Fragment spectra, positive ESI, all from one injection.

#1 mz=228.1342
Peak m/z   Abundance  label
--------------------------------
69.0343    2          C4H5O+
83.0609    2          C4H7N2+
95.0608    28         C5H7N2+
112.0872   21         C5H10N3+
181.0968   4          C9H13N2O2+
199.1076   3          C9H15N2O3+
211.1075   32         C10H15N2O3+
228.1340   100        C10H18N3O3+ (precursor)
Result: C10H18N3O3+; most likely C10H17N3O3 as [M+H]+. No structure assigned. Estimated probability 0.97. RT = 13 s.
Chance of each structure for C10H17N3O3 [M+H]+: NCCc1cn(C2CC(O)C(CO)O2)cn1 (in silico) (0.10); NCCc1cn(C2COC(CO)C2O)cn1 (in silico) (0.03); not listed (0.87)

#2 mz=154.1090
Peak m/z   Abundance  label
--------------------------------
95.0606    100        C5H7N2+
112.0869   23         C5H10N3+
136.0866   6
137.0818   52         C6H9N4+
154.1085   21         C6H12N5+ (precursor)
Result: C6H12N5+; most likely C6H11N5 as [M+H]+. No structure assigned. Estimated probability 0.94. RT = 14 s

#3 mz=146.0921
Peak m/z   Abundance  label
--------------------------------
60.0563    18
86.0604    50         C4H8NO+
87.0444    73         C4H7O2+ (*CCCC(=O)O)
104.0707   20         C4H10NO2+
111.0553   9          C5H7N2O+
128.0816   14         C5H10N3O+
129.0657   4          C5H9N2O2+
146.0920   100        C5H12N3O2+ (precursor)
Result: 4-guanidinobutanoic acid, C5H11N3O2, [M+H]+, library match (level 2). SMILES N=C(N)NCCCC(=O)O. RT = 14 s

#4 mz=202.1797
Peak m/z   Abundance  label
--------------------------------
62.0607    18         C2H8NO+
85.0651    4          C5H9O+
102.0915   54         C5H12NO+
123.1166   3          C9H15+
202.1795   100        C11H24NO2+ (precursor)
Result: 4-Hydroxy-1-(2-hydroxyethyl)-2,2,6,6-tetramethylpiperidine, C11H23NO2, [M+H]+, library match (level 2). SMILES CC1(C)CC(O)CC(C)(C)N1CCO. RT = 14 s

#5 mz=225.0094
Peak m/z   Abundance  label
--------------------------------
119.0012   6          C4H4KN2+
137.0113   41         C4H6KN2O+
146.9956   8          C5H4KN2O+
155.0218   19         C4H8KN2O2+
165.0062   100        C5H6KN2O2+
183.0167   23
225.0094   5          C7H10KN2O2S+ (precursor)
Result: Ion formula probably C7H10KN2O2S+. Estimated probability 0.85. RT = 16 s

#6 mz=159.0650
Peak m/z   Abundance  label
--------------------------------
55.9352    11
57.0343    95         C3H5O+
61.0292    10         C2H5O2+
79.0218    98
81.0175    100        CH5O4+
90.9771    12
116.0053   27
117.0029   17
117.0547   14         C5H9O3+
159.0649   64         C7H11O4+ (precursor)
Result: Ion formula C7H11O4+; adduct and structure open. May be an in-source fragment. Estimated probability 0.93. RT = 47 s

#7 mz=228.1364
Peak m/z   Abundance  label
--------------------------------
79.0219    8
98.9848    100        H4O4P+
127.0158   65         C2H8O4P+
155.0471   54         C4H12O4P+
183.0785   54         C6H16O4P+
Result: C8H23NO4P+; most likely C8H19O4P as [M+NH4]+. No structure assigned. Estimated probability 0.97. RT = 54 s.
Chance of each structure for C8H19O4P [M+NH4]+: butyl diethyl phosphate, CCCCOP(=O)(OCC)OCC (0.40); diethyl 2-methylpropyl phosphate, CCOP(=O)(OCC)OCC(C)C (0.03); not listed (0.57)

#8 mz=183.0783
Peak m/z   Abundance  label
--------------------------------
84.9604    4
98.9847    100        H4O4P+
113.9642   5
127.0157   35         C2H8O4P+
155.0469   11         C4H12O4P+
Result: Best structure, with high confidence: Triethyl phosphate, CCOP(=O)(OCC)OCC (C6H15O4P, [M+H]+). Estimated probability 0.98. RT = 59 s.
Chance of each structure for C6H15O4P [M+H]+: Triethyl phosphate, CCOP(=O)(OCC)OCC (0.98); not listed (0.02)

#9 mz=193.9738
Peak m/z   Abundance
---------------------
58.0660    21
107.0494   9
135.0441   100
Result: Unknown. RT = 186 s

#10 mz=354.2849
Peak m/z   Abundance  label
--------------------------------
57.0707    5          C4H9+
59.0500    26         C3H7O+
87.0447    12         C4H7O2+
103.0757   100        C5H11O2+
119.0706   5          C5H11O3+
175.1323   8          C9H19O3+
354.2849   5          C17H40NO6+ (precursor)
Result: C17H40NO6+; most likely C17H36O6 as [M+NH4]+. No structure assigned. Estimated probability 0.95. RT = 188 s.
Chance of each structure for C17H36O6 [M+NH4]+: CCCCOCCOCCOCOCCOCCOCCCC (0.42); not listed (0.58)

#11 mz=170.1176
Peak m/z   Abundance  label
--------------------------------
67.0550    22         C5H7+
79.0548    62         C6H7+
81.0705    20         C6H9+
93.0703    89         C7H9+
107.0857   69         C8H11+
111.0807   24         C7H11O+
125.0960   47         C8H13O+
135.0803   100        C9H11O+
152.1068   20         C9H14NO+
153.0910   29         C9H13O2+
Result: Ion formula C9H16NO2+; adduct and structure open. Estimated probability 1.00. RT = 273 s

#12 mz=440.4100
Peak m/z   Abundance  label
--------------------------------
57.0708    8          C4H9+
62.0609    22         C2H8NO+
84.0815    9          C5H10N+
85.0653    10         C5H9O+
102.0918   27         C5H12NO+
123.1170   6          C9H15+
283.2630   52         C18H35O2+
300.2904   9          C18H38NO2+
340.3210   64         C21H42NO2+
440.4099   100        C27H54NO3+ (precursor)
Result: C27H54NO3+; most likely C27H53NO3 as [M+H]+. No structure assigned. Class: Fatty Acyls. Estimated probability 0.98. RT = 274 s.
Chance of each structure for C27H53NO3 [M+H]+: CCCCCCCCCCCCCCCC(=O)OCCN1C(C)(C)CC(O)CC1(C)C (in silico) (0.20); not listed (0.80)

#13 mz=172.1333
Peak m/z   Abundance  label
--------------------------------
59.0500    6          C3H7O+
67.0551    74         C5H7+
81.0706    7          C6H9+
83.0862    7          C6H11+
95.0860    8          C7H11+
109.1016   100        C8H13+
111.0807   5          C7H11O+
119.0860   8          C9H11+
137.0960   6          C9H13O+
155.1068   9          C9H15O2+
Result: Ion formula C9H18NO2+; adduct and structure open. Estimated probability 1.00. RT = 280 s

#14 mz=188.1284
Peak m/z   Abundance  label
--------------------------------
55.0552    50         C4H7+
67.0552    13         C5H7+
79.0548    19         C6H7+
81.0706    10         C6H9+
83.0863    49         C6H11+
86.0607    11         C4H8NO+
97.1018    100        C7H13+
107.0861   25         C8H11+
125.0965   98         C8H13O+
142.1229   24         C8H16NO+
Result: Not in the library, but it fragments like Azelaic acid (O=C(O)CCCCCCCC(=O)O) offset by -0.9840 = +HN -O. Likely C9H17NO3, observed as [M+H]+. Likely change: O replaced by NH (such as acid to amide). The formula is firmer than the structure. RT = 281 s

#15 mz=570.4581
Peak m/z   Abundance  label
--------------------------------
89.0604    100        C4H9O2+
133.0864   49         C6H13O3+
263.0049   6
371.2269   44         C16H35O9+
434.3317   6
570.4604   16         C29H64NO9+ (precursor)
Result: C29H64NO9+; most likely C29H60O9 as [M+NH4]+. No structure assigned. Class: Organooxygen compounds. Estimated probability 0.94. RT = 305 s.
Chance of each structure for C29H60O9 [M+NH4]+: CCCCCCCCCCCC(C)OCCOCCOCCOCCOCCOCCOCCOCCO (0.26); CCCCCCCCCCCCCOCCOCCOCCOCCOCCOCCOCCOCCO (0.14); CCCCCCCCCCC(CC)OCCOCCOCCOCCOCCOCCOCCOCCO (in silico) (0.04); CCCCCCC(CCCCCC)OCCOCCOCCOCCOCCOCCOCCOCCO (in silico) (0.03); not listed (0.53)

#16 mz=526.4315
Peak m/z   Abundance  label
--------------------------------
77.9166    5
89.0604    100
89.8721    5
91.9629    9
133.0859   51
155.0207   5
177.1126   12
327.2015   56         C14H31O8+
509.4015   7
526.4296   11         C27H60NO8+ (precursor)
Result: C27H60NO8+; most likely C27H56O8 as [M+NH4]+. No structure assigned. Estimated probability 0.96. RT = 306 s.
Chance of each structure for C27H56O8 [M+NH4]+: CCCCCCCCCCCCCOCCOCCOCCOCCOCCOCCOCCO (0.19); CCCCCCCCCCCC(C)OCCOCCOCCOCCOCCOCCOCCO (in silico) (0.10); not listed (0.71)

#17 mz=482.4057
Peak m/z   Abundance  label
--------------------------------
89.0604    100
113.1364   5
133.0862   52
177.1125   16
224.0477   6
250.8978   9
283.1752   84         C12H27O7+
403.9366   6
465.3768   8
Result: C25H56NO7+; most likely C25H52O7 as [M+NH4]+. No structure assigned. Estimated probability 0.92. RT = 306 s.
Chance of each structure for C25H52O7 [M+NH4]+: CCCCCCCCCCCCCOCCOCCOCCOCCOCCOCCO (0.28); CCCCCCCCCCCC(C)OCCOCCOCCOCCOCCOCCO (in silico) (0.06); not listed (0.66)

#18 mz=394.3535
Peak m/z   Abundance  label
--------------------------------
71.0865    5          C5H11+
89.0605    100
107.0710   7          C4H11O3+
133.0861   39
151.0968   7          C6H15O4+
177.1118   7
195.1230   96         C8H19O5+
357.2950   5
370.2335   5
377.3255   10         C21H45O5+
Result: C21H48NO5+; most likely C21H44O5 as [M+NH4]+. No structure assigned. Class: Organooxygen compounds. Estimated probability 0.98. RT = 307 s.
Chance of each structure for C21H44O5 [M+NH4]+: 2-[2-[2-(2-tridecoxyethoxy)ethoxy]ethoxy]ethanol, CCCCCCCCCCCCCOCCOCCOCCOCCO (0.13); 2-[2-[2-(2-tridecan-7-yloxyethoxy)ethoxy]ethoxy]ethanol, CCCCCCC(CCCCCC)OCCOCCOCCOCCO (0.06); CCCCCCCCCCCC(C)OCCOCCOCCOCCO (in silico) (0.04); not listed (0.77)

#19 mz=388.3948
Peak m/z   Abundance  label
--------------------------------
58.0662    22         C3H8N+
91.0550    53         C7H7+
296.3315   19         C20H42N+
388.3945   100        C27H50N+ (precursor)
Result: Ion formula C27H50N+; adduct and structure open. Class: Benzene and substituted derivatives. Estimated probability 1.00. RT = 321 s

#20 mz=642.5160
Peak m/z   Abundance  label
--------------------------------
57.0709    28         C4H9+
71.0864    30         C5H11+
85.1020    19         C6H13+
89.0605    100        C4H9O2+
133.0862   51         C6H13O3+
177.1128   17         C8H17O4+
299.2953   9          C19H39O2+
415.2540   8          C18H39O10+
625.4903   42         C33H69O10+
642.5152   56         C33H72NO10+ (precursor)
Result: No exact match. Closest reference: Polidocanol, CCCCCCCCCCCCOCCOCCOCCOCCOCCOCCOCCOCCOCCO ([M+NH4]+ 600.4681), shifted by +42.0470 (+C3H6). That gives C33H68O10 ([M+NH4]+). Suggests C3H6 more (longer chain). Treat the relationship as a lead only. RT = 360 s

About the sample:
Mass spectrometer: LTQ Orbitrap
Preparation in this study: Pure compounds in plates analysed by LC-MS/MS on an LTQ Orbitrap.
Run type: standard
Material: pure plant-derived natural compounds
Method: LTQ Orbitrap, LC-MS/MS
Title: MSMS-Chooser-[PF076-STDS-01]
